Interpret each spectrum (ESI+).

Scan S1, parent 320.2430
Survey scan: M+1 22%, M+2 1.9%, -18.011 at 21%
msms = {59.0501: 0.030, 69.0707: (0.224, "C5H9+"), 111.1174: (1.000, "C8H15+"), 112.1207: 0.096, 129.1278: (0.198, "C8H17O+"), 199.1695: (0.120, "C12H23O2+")}
Result: C16H34NO5+; most likely C16H30O5 as [M+NH4]+. No structure assigned. Estimated probability 0.95. tR 2.6 min. Energy setting: 30.

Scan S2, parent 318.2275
msms = {69.0707: (0.285, "C5H9+"), 71.0498: (0.070, "C4H7O+"), 97.0654: (0.104, "C6H9O+"), 97.1017: (0.070, "C7H13+"), 107.0861: (0.115, "C8H11+"), 109.1018: (0.104, "C8H13+"), 111.1174: (1.000, "C8H15+"), 112.1207: 0.119, 125.0966: (0.904, "C8H13O+"), 126.0999: 0.087, 155.1075: (0.069, "C9H15O2+"), 197.8916: 0.078, 208.8831: 0.151, 213.1485: (0.139, "C12H21O3+"), 226.8937: 0.254, 235.8705: 0.079, 236.8781: 0.448, 253.8802: 0.310, 254.8887: 0.521, 276.8972: 0.136, 295.8926: 0.069, 296.9372: 0.089}
Result: C16H32NO5+; most likely C16H28O5 as [M+NH4]+. No structure assigned. Estimated probability 0.92. tR 2.7 min. Energy setting: 30.

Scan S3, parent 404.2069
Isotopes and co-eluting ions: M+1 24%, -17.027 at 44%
msms = {69.0343: (0.111, "C4H5O+"), 93.0705: 0.032, 105.0705: (1.000, "C8H9+"), 106.0738: 0.088, 111.0446: (0.044, "C6H7O2+"), 121.0652: (0.459, "C8H9O+"), 122.0688: 0.034, 129.0550: (0.096, "C6H9O3+"), 147.0653: (0.075, "C6H11O4+")}
Result: C22H30NO6+; most likely C22H26O6 as [M+NH4]+. No structure assigned. Estimated probability 0.98. tR 2.7 min. Energy setting: 30.
Ranked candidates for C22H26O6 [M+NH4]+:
- Cc1ccc(C2OC3COC(c4ccc(C)cc4)OC3C(C(O)CO)O2)cc1: 0.47
- Cc1ccc(C2OCC(C(O)C(O)C3COC(c4ccc(C)cc4)O3)O2)cc1: 0.09
- Cc1ccccc1C1OC2COC(c3ccccc3C)OC2C(C(O)CO)O1: 0.04
- Cc1ccc(C2OCC(C3OC(c4ccc(C)cc4)OC3C(O)CO)O2)cc1: 0.03
- none of these: 0.37

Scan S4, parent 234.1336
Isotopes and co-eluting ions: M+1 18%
msms = {57.0706: (0.043, "C4H9+"), 69.0708: (0.046, "C5H9+"), 89.0604: (0.084, "C4H9O2+"), 101.0602: (0.056, "C5H9O2+"), 111.0445: (0.147, "C6H7O2+"), 111.1173: (0.120, "C8H15+"), 113.9643: 0.036, 129.0550: (0.077, "C6H9O3+"), 129.1279: (0.051, "C8H17O+"), 141.9588: 0.043, 155.0706: (0.252, "C8H11O3+ (loss of C2H9NO2)"), 159.9696: 0.070, 173.0811: (0.515, "C8H13O4+ (loss of C2H7NO)"), 174.0839: 0.043, 199.0962: (0.083, "C10H15O4+ (loss of H2O + NH3)"), 217.1071: (1.000, "C10H17O5+ (loss of NH3)"), 218.1107: 0.117}
Result: Ion formula C10H20NO5+; adduct and structure open. Estimated probability 1.00. tR 2.9 min. Energy setting: 30.

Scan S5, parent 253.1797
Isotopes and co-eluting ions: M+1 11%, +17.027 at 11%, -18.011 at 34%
msms = {57.0706: (0.136, "C4H9+"), 59.0500: (0.059, "C3H7O+"), 81.0705: (0.059, "C6H9+"), 95.0863: (0.070, "C7H11+"), 101.0600: (0.059, "C5H9O2+"), 107.0860: (0.069, "C8H11+"), 109.1022: (0.051, "C8H13+"), 119.0863: (0.055, "C9H11+"), 123.0450: (0.054, "C7H7O2+"), 141.0548: (0.416, "C7H9O3+"), 147.0442: 0.246, 150.9817: 0.051, 159.1171: (0.085, "C12H15+ (loss of C3H10O3)"), 161.1325: (0.167, "C12H17+ (loss of C3H8O3)"), 175.1487: (0.107, "C13H19+ (loss of C2H6O3)"), 179.1069: (0.130, "C11H15O2+ (loss of C4H10O)"), 197.1174: (1.000, "C11H17O3+ (loss of C4H8)"), 198.1214: 0.117, 201.1647: 0.125, 219.1733: 0.073, 235.1699: (0.064, "C15H23O2+ (loss of H2O)"), 253.1807: (0.075, "C15H25O3+ (precursor)")}
Result: Ion formula C15H25O3+; adduct and structure open. Estimated probability 1.00. tR 2.9 min. Energy setting: 30.

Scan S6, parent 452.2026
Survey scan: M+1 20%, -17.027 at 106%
msms = {57.0343: (0.228, "C3H5O+"), 75.0448: (0.497, "C3H7O2+"), 89.0602: (0.048, "C4H9O2+"), 90.0630: 0.048, 93.0554: (1.000, "C3H9O3+"), 97.0653: (0.049, "C6H9O+"), 99.0444: (0.051, "C5H7O2+"), 106.0659: (0.077, "C7H8N+"), 131.1374: 0.052, 132.0448: (0.278, "C8H6NO+"), 150.0551: (0.118, "C8H8NO2+"), 225.1039: 0.072, 269.0922: 0.098, 284.1347: (0.047, "C10H22NO8+"), 320.8310: 0.062, 325.1175: 0.078, 338.8421: 0.066, 343.1299: (0.120, "C18H19N2O5+"), 417.1666: (0.161, "C21H25N2O7+ (loss of H2O + NH3)"), 418.1662: 0.068}
Result: C21H30N3O8+; most likely C21H26N2O8 as [M+NH4]+. No structure assigned. Estimated probability 0.94. tR 2.9 min. Energy setting: 30.
Ranked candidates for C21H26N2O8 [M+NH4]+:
- O=C(Nc1ccc(Cc2ccc(NC(=O)OCC(O)CO)cc2)cc1)OCC(O)CO (in silico): 0.21
- O=C(Nc1ccc(Cc2ccc(NC(=O)OC(CO)CO)cc2)cc1)OC(CO)CO: 0.06
- none of these: 0.73

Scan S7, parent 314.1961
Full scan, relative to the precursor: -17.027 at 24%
msms = {81.0707: (0.206, "C6H9+"), 91.0548: (0.050, "C7H7+"), 93.0707: (0.240, "C7H9+"), 95.0863: 0.031, 109.0654: (0.065, "C7H9O+"), 111.0809: (1.000, "C7H11O+"), 112.0845: 0.063, 127.0759: (0.114, "C7H11O2+"), 171.1019: (0.113, "C9H15O3+"), 224.9214: 0.049, 232.9231: 0.060, 235.8717: 0.037, 237.1490: (0.100, "C14H21O3+ (loss of C2H7NO2)"), 248.9023: 0.033, 250.9008: 0.039, 250.9343: 0.056, 268.9118: 0.057}
Result: C16H28NO5+; most likely C16H24O5 as [M+NH4]+. No structure assigned. Estimated probability 0.96. tR 3.0 min. Energy setting: 30.

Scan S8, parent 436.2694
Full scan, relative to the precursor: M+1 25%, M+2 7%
msms = {93.0551: 0.033, 135.0808: (0.262, "C9H11O+"), 209.1175: (1.000, "C12H17O3+"), 210.1209: 0.120}
Result: Ion formula C24H38NO6+; adduct and structure open. Estimated probability 1.00. tR 3.1 min. Energy setting: 30.

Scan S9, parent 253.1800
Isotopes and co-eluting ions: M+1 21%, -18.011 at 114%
msms = {57.0706: (0.184, "C4H9+"), 81.0705: (0.175, "C6H9+"), 83.0861: (0.099, "C6H11+"), 95.0860: (0.345, "C7H11+"), 105.0703: (0.128, "C8H9+"), 107.0861: (0.122, "C8H11+"), 109.1019: (0.300, "C8H13+"), 119.0861: (0.095, "C9H11+"), 121.1017: (0.165, "C9H13+"), 135.1173: (0.176, "C10H15+"), 141.0551: (0.424, "C7H9O3+"), 145.1018: 0.111, 147.0444: 0.238, 149.1328: (0.098, "C11H17+"), 161.1331: (0.197, "C12H17+ (loss of C3H8O3)"), 175.1480: (0.106, "C13H19+ (loss of C2H6O3)"), 179.1075: (0.112, "C11H15O2+ (loss of C4H10O)"), 191.1802: (0.148, "C14H23+ (loss of CH2O3)"), 197.1177: (1.000, "C11H17O3+ (loss of C4H8)"), 201.1636: 0.248, 219.1751: 0.109, 235.1703: (0.096, "C15H23O2+ (loss of H2O)")}
Result: Ion formula C15H25O3+; adduct and structure open. Estimated probability 0.98. tR 3.2 min. Energy setting: 30.

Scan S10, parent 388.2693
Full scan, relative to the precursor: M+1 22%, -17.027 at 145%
msms = {69.0707: (0.140, "C5H9+"), 79.0551: (0.047, "C6H7+"), 97.0655: (0.046, "C6H9O+"), 107.0862: (0.214, "C8H11+"), 115.0759: (1.000, "C6H11O2+"), 116.0792: 0.069}
Result: C20H38NO6+; most likely C20H34O6 as [M+NH4]+. No structure assigned. Estimated probability 0.97. tR 3.2 min. Energy setting: 30.

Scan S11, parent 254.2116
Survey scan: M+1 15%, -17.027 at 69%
msms = {57.0707: (0.254, "C4H9+"), 67.0549: (0.240, "C5H7+"), 81.0708: (0.496, "C6H9+"), 93.0705: (0.248, "C7H9+"), 95.0861: (1.000, "C7H11+"), 109.1019: (0.792, "C8H13+"), 119.0857: (0.223, "C9H11+"), 121.1016: (0.434, "C9H13+"), 135.1172: (0.443, "C10H15+"), 141.0550: 0.311, 145.1016: 0.224, 149.1329: (0.225, "C11H17+"), 159.1175: (0.220, "C12H15+ (loss of C3H13NO2)"), 161.1329: (0.293, "C12H17+ (loss of C3H11NO2)"), 191.1800: (0.280, "C14H23+ (loss of CH5NO2)"), 197.1179: 0.826, 198.1218: 0.317, 201.1646: (0.296, "C15H21+ (loss of 2 H2O + NH3)"), 208.2070: (0.248, "C14H26N+ (loss of CH2O2)"), 219.1748: (0.266, "C15H23O+ (loss of H2O + NH3)"), 237.1858: (0.352, "C15H25O2+ (loss of NH3)"), 254.2110: (0.499, "C15H28NO2+ (precursor)")}
Result: Ion formula C15H28NO2+; adduct and structure open. Estimated probability 0.97. tR 3.2 min. Energy setting: 30.

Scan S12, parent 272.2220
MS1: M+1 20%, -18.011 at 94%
msms = {57.0708: (0.051, "C4H9+"), 69.0706: (0.060, "C5H9+"), 71.0862: (0.055, "C5H11+"), 81.0704: (0.049, "C6H9+"), 95.0864: (0.138, "C7H11+"), 97.1018: (0.063, "C7H13+"), 109.1018: (0.133, "C8H13+"), 121.1014: (0.079, "C9H13+"), 131.0861: (0.047, "C10H11+"), 135.1170: (0.067, "C10H15+"), 152.1440: (0.061, "C10H18N+"), 189.0012: 0.082, 191.1794: (0.118, "C14H23+ (loss of CH7NO3)"), 208.2063: (0.237, "C14H26N+ (loss of CH2O2 + H2O)"), 208.9552: 0.365, 209.1913: (0.054, "C14H25O+ (loss of CH5NO2)"), 226.2170: (0.068, "C14H28NO+ (loss of CH2O2)"), 226.9657: 0.129, 236.2014: (0.057, "C15H26NO+ (loss of 2 H2O)"), 251.0016: 0.049, 254.2115: (1.000, "C15H28NO2+ (loss of H2O)"), 255.2153: 0.187}
Result: C15H30NO3+; most likely C15H29NO3 as [M+H]+. No structure assigned. Estimated probability 0.93. tR 3.3 min. Energy setting: 30.
Ranked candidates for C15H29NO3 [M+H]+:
- 15-amino-15-oxopentadecanoic acid, NC(=O)CCCCCCCCCCCCCC(=O)O (in silico): 0.16
- none of these: 0.84

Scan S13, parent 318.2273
msms = {69.0707: (0.280, "C5H9+"), 97.0654: (0.098, "C6H9O+"), 99.0448: (0.103, "C5H7O2+"), 106.0659: 0.144, 107.0867: (0.119, "C8H11+"), 109.1021: (0.159, "C8H13+"), 111.1173: (0.761, "C8H15+"), 112.1204: 0.128, 125.0966: (1.000, "C8H13O+"), 126.1000: 0.118, 132.0448: 0.117, 208.8832: 0.104, 213.1489: (0.179, "C12H21O3+"), 224.9271: 0.128, 226.8940: 0.270, 234.9230: 0.110, 236.8772: 0.591, 236.9269: 0.144, 253.8800: 0.275, 254.8884: 0.639, 276.8973: 0.143, 295.9279: 0.095}
Result: C16H32NO5+; most likely C16H28O5 as [M+NH4]+. No structure assigned. Estimated probability 0.92. tR 3.6 min. Energy setting: 30.

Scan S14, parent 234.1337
msms = {57.0707: (0.047, "C4H9+"), 69.0707: (0.049, "C5H9+"), 89.0606: (0.061, "C4H9O2+"), 101.0603: (0.066, "C5H9O2+"), 101.0966: 0.032, 111.0447: (0.167, "C6H7O2+"), 111.1173: (0.076, "C8H15+"), 113.9642: 0.048, 129.0551: (0.076, "C6H9O3+"), 129.1280: 0.038, 131.9745: 0.040, 141.9590: 0.052, 155.0706: (0.230, "C8H11O3+ (loss of C2H9NO2)"), 159.9694: 0.064, 173.0811: (0.535, "C8H13O4+ (loss of C2H7NO)"), 174.0844: 0.048, 177.9568: 0.042, 199.0970: (0.082, "C10H15O4+ (loss of H2O + NH3)"), 217.1073: (1.000, "C10H17O5+ (loss of NH3)"), 218.1106: 0.130}
Result: Ion formula C10H20NO5+; adduct and structure open. Estimated probability 1.00. tR 3.8 min. Energy setting: 30.

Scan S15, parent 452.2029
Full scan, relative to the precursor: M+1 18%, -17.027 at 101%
msms = {57.0343: (0.269, "C3H5O+"), 70.0095: 0.046, 75.0447: (0.547, "C3H7O2+"), 83.0764: 0.048, 93.0553: (1.000, "C3H9O3+"), 97.0654: (0.057, "C6H9O+"), 98.0364: 0.049, 99.0441: (0.078, "C5H7O2+"), 106.0657: (0.078, "C7H8N+"), 123.0813: (0.052, "C8H11O+"), 132.0448: (0.333, "C8H6NO+"), 139.8239: 0.047, 150.0555: (0.085, "C8H8NO2+"), 160.9648: 0.051, 225.1022: (0.104, "C14H13N2O+"), 269.0927: 0.146, 294.7027: 0.051, 301.8089: 0.054, 325.1201: (0.080, "C18H17N2O4+"), 343.1290: (0.185, "C18H19N2O5+"), 417.1670: (0.152, "C21H25N2O7+ (loss of H2O + NH3)"), 418.1669: 0.076}
Result: C21H30N3O8+; most likely C21H26N2O8 as [M+NH4]+. No structure assigned. Estimated probability 0.93. tR 4.4 min. Energy setting: 30.
Ranked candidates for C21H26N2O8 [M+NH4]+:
- O=C(Nc1ccc(Cc2ccc(NC(=O)OCC(O)CO)cc2)cc1)OCC(O)CO (in silico): 0.21
- O=C(Nc1ccc(Cc2ccc(NC(=O)OC(CO)CO)cc2)cc1)OC(CO)CO: 0.06
- none of these: 0.73

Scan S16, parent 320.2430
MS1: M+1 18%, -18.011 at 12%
msms = {59.0501: 0.040, 69.0707: (0.221, "C5H9+"), 111.1174: (1.000, "C8H15+"), 112.1206: 0.081, 129.1279: (0.199, "C8H17O+"), 199.1695: (0.138, "C12H23O2+"), 215.1646: (0.040, "C12H23O3+")}
Result: C16H34NO5+; most likely C16H30O5 as [M+NH4]+. No structure assigned. Estimated probability 0.95. tR 4.6 min. Energy setting: 30.

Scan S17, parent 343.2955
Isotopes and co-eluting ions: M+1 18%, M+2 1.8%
msms = {240.2325: (1.000, "C15H30NO+"), 241.2358: 0.191}
Result: Ion formula C19H39N2O3+; adduct and structure open. Estimated probability 1.00. tR 4.6 min. Energy setting: 30.

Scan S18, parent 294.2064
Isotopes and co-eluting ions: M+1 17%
msms = {57.0708: (0.190, "C4H9+"), 161.0964: (0.313, "C11H13O+"), 162.0999: 0.032, 165.0549: (0.129, "C9H9O3+"), 175.1121: (0.081, "C12H15O+"), 179.1075: 0.039, 203.1070: 0.435, 204.1102: 0.073, 221.1174: (1.000, "C13H17O3+ (loss of C4H11N)"), 222.1209: 0.155, 252.9222: 0.042, 281.1743: 0.031}
Result: Ion formula C17H28NO3+; adduct and structure open. Estimated probability 1.00. tR 5.5 min. Energy setting: 30.

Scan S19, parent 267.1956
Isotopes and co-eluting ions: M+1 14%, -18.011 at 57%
msms = {59.0499: (0.399, "C3H7O+"), 71.0497: (0.277, "C4H7O+"), 95.0499: (0.343, "C6H7O+"), 98.9845: 0.245, 105.0708: (0.235, "C8H9+"), 107.0861: (0.255, "C8H11+"), 109.1019: (0.558, "C8H13+"), 113.9642: 0.227, 119.0861: (0.305, "C9H11+"), 121.1015: (0.332, "C9H13+"), 125.0964: (0.610, "C8H13O+"), 135.1172: (0.551, "C10H15+"), 145.1013: (0.224, "C11H13+"), 147.1168: (0.967, "C11H15+"), 153.1280: (1.000, "C10H17O+"), 159.1180: 0.181, 165.1280: (0.219, "C11H17O+"), 167.0557: 0.175, 189.1640: (0.440, "C14H21+ (loss of C2H6O3)"), 217.1590: (0.217, "C15H21O+ (loss of CH6O2)"), 220.9057: 0.302, 235.1695: (0.185, "C15H23O2+ (loss of CH4O)")}
Result: Ion formula C16H27O3+; adduct and structure open. Estimated probability 1.00. tR 6.2 min. Energy setting: 30.

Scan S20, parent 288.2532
msms = {69.0707: (0.543, "C5H9+"), 70.0740: 0.074, 106.0869: 0.046, 111.1174: (1.000, "C8H15+"), 112.1207: 0.235}
Result: Ion formula C16H34NO3+; adduct and structure open. Estimated probability 0.99. tR 6.5 min. Energy setting: 30.

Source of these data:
Source given for the study: Reticulitermes speratus
Mass spectrometer: Q Exactive
This injection: tissue: King food; isolate: KF_MT552; organism: Reticulitermes speratus
Repository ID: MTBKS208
